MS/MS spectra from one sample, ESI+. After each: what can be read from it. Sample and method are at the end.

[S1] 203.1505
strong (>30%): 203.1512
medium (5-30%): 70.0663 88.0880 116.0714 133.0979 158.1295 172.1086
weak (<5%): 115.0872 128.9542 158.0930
C8H18N4O2, seen as [M+H]+. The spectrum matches Symmetric dimethylarginine, C(CCNC(=NC)NC)C(N)C(=O)O (MSI level 2). Ambiguous: N,N-dimethylarginine (CN(C)C(N)=NCCCC(N)C(=O)O) fits too. Retention time: 972 s.
Annotated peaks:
m/z 203.1512 C8H19N4O2+ (precursor)
m/z 172.1086 C7H14N3O2+ (loss of CH5N)
m/z 158.1295 C7H16N3O+ (loss of CH3NO)
m/z 133.0979 C5H13N2O2+ (loss of C3H6N2)
m/z 116.0714 C5H10NO2+ (loss of C3H9N3)
m/z 115.0872 C5H11N2O+ (loss of C3H8N2O)
m/z 88.0880 C3H10N3+
m/z 70.0663 C4H8N+

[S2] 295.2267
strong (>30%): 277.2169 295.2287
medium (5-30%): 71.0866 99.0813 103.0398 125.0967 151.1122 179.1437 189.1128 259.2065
Level 3: C18H30O3 | [M+H]+ | FA 18:3;O or isomer. Retention time: 122 s.
Annotated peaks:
m/z 295.2287 C18H31O3+ (precursor)
m/z 277.2169 C18H29O2+ (loss of H2O)
m/z 259.2065 C18H27O+ (loss of 2 H2O)
m/z 179.1437 C12H19O+
m/z 151.1122 C10H15O+
m/z 99.0813 C6H11O+

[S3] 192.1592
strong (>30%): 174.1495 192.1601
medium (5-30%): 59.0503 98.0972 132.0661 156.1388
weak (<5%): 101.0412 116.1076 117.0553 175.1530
[M+H]+ of C9H21NO3. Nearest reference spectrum Triisopropanolamine, CC(O)CN(CC(C)O)CC(C)O; the fit is partial, so an isomer is as likely. Retention time: 239 s.
Annotated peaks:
m/z 192.1601 C9H22NO3+ (precursor)
m/z 174.1495 C9H20NO2+ (loss of H2O)
m/z 156.1388 C9H18NO+ (loss of 2 H2O)
m/z 116.1076 C6H14NO+ (loss of C3H8O2)
m/z 98.0972 C6H12N+ (loss of C3H10O3)
m/z 59.0503 C3H7O+

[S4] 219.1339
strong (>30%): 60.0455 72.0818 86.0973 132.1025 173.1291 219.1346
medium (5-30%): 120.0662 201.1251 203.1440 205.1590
C9H18N2O4, seen as [M+H]+. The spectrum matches Serylleucine, CC(C)CC(NC(=O)C(N)CO)C(=O)O (MSI level 2). The isomer Ser-Ile (CCC(C)C(NC(=O)C(N)CO)C(=O)O) fits about as well. Belongs to Organic acids and derivatives / Carboxylic acids and derivatives. Retention time: 464 s.
Annotated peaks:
m/z 219.1346 C9H19N2O4+ (precursor)
m/z 201.1251 C9H17N2O3+ (loss of H2O)
m/z 173.1291 C8H17N2O2+ (loss of CH2O2)
m/z 132.1025 C6H14NO2+ (loss of C3H5NO2)
m/z 86.0973 C5H12N+
m/z 72.0818 C4H10N+
m/z 60.0455 C2H6NO+

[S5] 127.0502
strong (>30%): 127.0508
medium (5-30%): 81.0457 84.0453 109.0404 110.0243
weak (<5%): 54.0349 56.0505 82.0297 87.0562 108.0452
[M+H]+ of Thymine (C5H6N2O2); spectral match. Cc1c[nH]c(=O)[nH]c1=O. Retention time: 152 s.
Annotated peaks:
m/z 127.0508 C5H7N2O2+ (precursor)
m/z 110.0243 C5H4NO2+ (loss of NH3)
m/z 109.0404 C5H5N2O+ (loss of H2O)
m/z 84.0453 C4H6NO+ (loss of HNCO)
m/z 82.0297 C4H4NO+ (loss of CH3NO)
m/z 81.0457 C4H5N2+ (loss of CH2O2)
m/z 56.0505 C3H6N+ (loss of C2HNO2)
m/z 54.0349 C3H4N+ (loss of C2H3NO2)

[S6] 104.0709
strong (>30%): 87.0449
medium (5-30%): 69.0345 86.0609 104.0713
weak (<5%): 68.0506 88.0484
[M+H]+ of gamma-Aminobutyric acid (C4H9NO2); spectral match. NCCCC(=O)O Alternative with the same formula: 3-aminoisobutanoic acid (CC(CN)C(=O)O). Belongs to Organic acids and derivatives / Carboxylic acids and derivatives. Retention time: 723 s.
Annotated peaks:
m/z 104.0713 C4H10NO2+ (precursor)
m/z 87.0449 C4H7O2+ (loss of NH3)
m/z 86.0609 C4H8NO+ (loss of H2O)
m/z 69.0345 C4H5O+ (loss of H2O + NH3)
m/z 68.0506 C4H6N+ (loss of 2 H2O)

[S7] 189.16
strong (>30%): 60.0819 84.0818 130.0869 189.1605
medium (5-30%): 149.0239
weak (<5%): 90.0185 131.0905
Putatively Nepsilon,nepsilon,nepsilon-trimethyllysine (C9H20N2O2, [M+H]+): C[N+](C)(C)CCCCC(N)C(=O)[O-]. Retention time: 1036 s.
Annotated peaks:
m/z 189.1605 C9H21N2O2+ (precursor)
m/z 130.0869 C6H12NO2+ (loss of C3H9N)
m/z 84.0818 C5H10N+
m/z 60.0819 C3H10N+ protonated trimethylamine

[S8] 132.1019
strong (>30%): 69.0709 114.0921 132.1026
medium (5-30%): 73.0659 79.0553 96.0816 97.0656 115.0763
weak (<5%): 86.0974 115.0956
Formula C6H13NO2, ion [M+H]+. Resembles Aminocaproic acid (NCCCCCC(=O)O) but not peak for peak; possibly an isomer. Retention time: 702 s.
Annotated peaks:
m/z 132.1026 C6H14NO2+ (precursor)
m/z 115.0763 C6H11O2+ (loss of NH3)
m/z 114.0921 C6H12NO+ (loss of H2O)
m/z 97.0656 C6H9O+ (loss of H2O + NH3)
m/z 96.0816 C6H10N+ (loss of 2 H2O)
m/z 79.0553 C6H7+ (loss of 2 H2O + NH3)
m/z 73.0659 C4H9O+ (loss of C2H5NO)
m/z 69.0709 C5H9+ (loss of CH5NO2)

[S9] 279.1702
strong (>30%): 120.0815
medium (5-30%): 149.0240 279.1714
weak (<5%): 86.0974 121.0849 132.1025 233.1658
[M+H]+, C15H22N2O3, CC(C)CC(NC(=O)C(N)Cc1ccccc1)C(=O)O, H-Phe-Leu-OH [level 2] The spectrum does not separate it from Phenylalanylisoleucine (CCC(C)C(NC(=O)C(N)Cc1ccccc1)C(=O)O). (Organic acids and derivatives / Carboxylic acids and derivatives). Retention time: 149 s.
Annotated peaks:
m/z 279.1714 C15H23N2O3+ (precursor)
m/z 233.1658 C14H21N2O+ (loss of CH2O2)
m/z 132.1025 C6H14NO2+
m/z 120.0815 C8H10N+
m/z 86.0974 C5H12N+

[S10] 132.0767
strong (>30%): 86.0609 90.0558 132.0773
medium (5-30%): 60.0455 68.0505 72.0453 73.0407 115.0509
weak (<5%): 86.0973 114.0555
Putatively Creatine (C4H9N3O2, [M+H]+): CN(CC(=O)O)C(=N)N. Retention time: 655 s.
Annotated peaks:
m/z 132.0773 C4H10N3O2+ (precursor)
m/z 115.0509 C4H7N2O2+ (loss of NH3)
m/z 90.0558 C3H8NO2+ (loss of CH2N2)

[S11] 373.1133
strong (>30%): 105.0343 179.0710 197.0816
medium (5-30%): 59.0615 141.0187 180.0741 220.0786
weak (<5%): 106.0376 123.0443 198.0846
Tentative: 6-(3-benzoyloxy-2-hydroxypropoxy)-3,4,5-trihydroxyoxane-2-carboxylic acid (C16H20O10, [M+H]+), O=C(OCC(O)COC1OC(C(=O)O)C(O)C(O)C1O)c1ccccc1, or a close isomer. Belongs to Organic oxygen compounds / Organooxygen compounds. Retention time: 443 s.
Annotated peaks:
m/z 197.0816 C10H13O4+
m/z 179.0710 C10H11O3+
m/z 141.0187 C6H5O4+
m/z 123.0443 C7H7O2+
m/z 105.0343 C7H5O+

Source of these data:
Source: Avena barbata
MS platform: Q Exactive
Preparation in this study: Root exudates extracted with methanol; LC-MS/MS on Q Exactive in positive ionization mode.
Time: 3 weeks
Extract: methanol
Method: positive mode, MS/MS, Q Exactive
Material: root exudate
Setting: hydroponic culture
Title: Avena barbata exudates at different growth stages
Accession: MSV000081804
